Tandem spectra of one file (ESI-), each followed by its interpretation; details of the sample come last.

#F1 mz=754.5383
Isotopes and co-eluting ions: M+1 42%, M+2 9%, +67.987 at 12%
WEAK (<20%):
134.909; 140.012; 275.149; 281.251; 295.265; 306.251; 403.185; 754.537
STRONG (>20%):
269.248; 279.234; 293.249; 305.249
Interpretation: [M-H]- of PE 37:3, C42H78NO8P (rule-based lipid annotation). It comes off at 805 s. Energy setting: 30.
Fragment ions: 140.012 C2H7NO4P-; 269.248 C17H33O2-; 293.249 C19H33O2-; 305.249 C20H33O2-; 754.537 C42H77NO8P- precursor

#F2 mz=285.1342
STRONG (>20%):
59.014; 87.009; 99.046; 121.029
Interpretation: Composition C14H21O6-; not identified further. Confidence 0.98. It comes off at 806 s. Energy setting: 30.
Fragment ions: 59.014 C2H3O2-; 87.009 C3H3O3-; 99.046 C5H7O2-; 121.029 C7H5O2-

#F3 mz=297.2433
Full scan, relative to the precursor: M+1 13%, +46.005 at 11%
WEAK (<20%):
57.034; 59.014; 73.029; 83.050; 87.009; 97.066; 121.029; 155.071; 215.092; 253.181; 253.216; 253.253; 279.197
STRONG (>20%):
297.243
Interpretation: Composition C18H33O3-; not identified further. Confidence 0.99. It comes off at 807 s. Energy setting: 30.
Fragment ions: 57.034 C3H5O-; 59.014 C2H3O2-; 73.029 C3H5O2-; 83.050 C5H7O-; 87.009 C3H3O3-; 97.066 C6H9O-; 155.071 C8H11O3-; 253.181 C15H25O3-; 253.253 C17H33O-; 297.243 C18H33O3- precursor

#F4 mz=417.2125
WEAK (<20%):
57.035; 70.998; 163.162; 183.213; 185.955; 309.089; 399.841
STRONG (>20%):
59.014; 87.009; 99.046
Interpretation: Composition C20H33O9-; not identified further. Confidence 0.97. It comes off at 807 s. Energy setting: 30.
Fragment ions: 57.035 C3H5O-; 59.014 C2H3O2-; 87.009 C3H3O3-; 99.046 C5H7O2-

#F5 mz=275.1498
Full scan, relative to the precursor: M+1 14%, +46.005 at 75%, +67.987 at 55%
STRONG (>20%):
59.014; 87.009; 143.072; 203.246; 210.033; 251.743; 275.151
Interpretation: Composition C13H23O6-; not identified further. Confidence 0.98. It comes off at 807 s. Energy setting: 30.
Fragment ions: 59.014 C2H3O2-; 87.009 C3H3O3-; 143.072 C7H11O3-; 275.151 C13H23O6- precursor

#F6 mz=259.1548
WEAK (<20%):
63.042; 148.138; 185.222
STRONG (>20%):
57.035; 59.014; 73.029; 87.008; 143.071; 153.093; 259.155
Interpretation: Composition C13H23O5-; not identified further. Confidence 0.99. It comes off at 807 s. Energy setting: 30.
Fragment ions: 57.035 C3H5O-; 59.014 C2H3O2-; 73.029 C3H5O2-; 87.008 C3H3O3-; 143.071 C7H11O3-; 153.093 C9H13O2-; 259.155 C13H23O5- precursor

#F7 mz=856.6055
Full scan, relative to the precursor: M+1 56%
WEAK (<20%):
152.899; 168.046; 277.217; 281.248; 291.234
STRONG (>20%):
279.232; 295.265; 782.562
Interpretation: Ion C47H87NO10P-, likely [M+CH3COO]- of C45H84NO8P; structure open. Class: Glycerophospholipids. Confidence 0.90. It comes off at 807 s. Energy setting: 30.
Fragment ions: 168.046 C11H6NO-; 277.217 C18H29O2-; 279.232 C18H31O2-; 281.248 C18H33O2-; 295.265 C19H35O2-

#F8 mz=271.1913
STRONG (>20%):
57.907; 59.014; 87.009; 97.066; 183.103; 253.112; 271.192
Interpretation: Composition C15H27O4-; not identified further. Confidence 0.99. It comes off at 807 s. Energy setting: 30.
Fragment ions: 59.014 C2H3O2-; 87.009 C3H3O3-; 97.066 C6H9O-; 183.103 C10H15O3-; 271.192 C15H27O4- precursor

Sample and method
Source: Caenorhabditis elegans
Acquired on: Thermo Orbitrap ID-X Tribrid
Medium: NGM plates with OP50, 51 mM NaCl
Material: whole worms (day 1 adults)
Method: negative mode lipidomics, C18
Genotype: osm-8(dr170) mutant
Time: day 1 adult
Run details: sample source: C.Elegans tissue
Study: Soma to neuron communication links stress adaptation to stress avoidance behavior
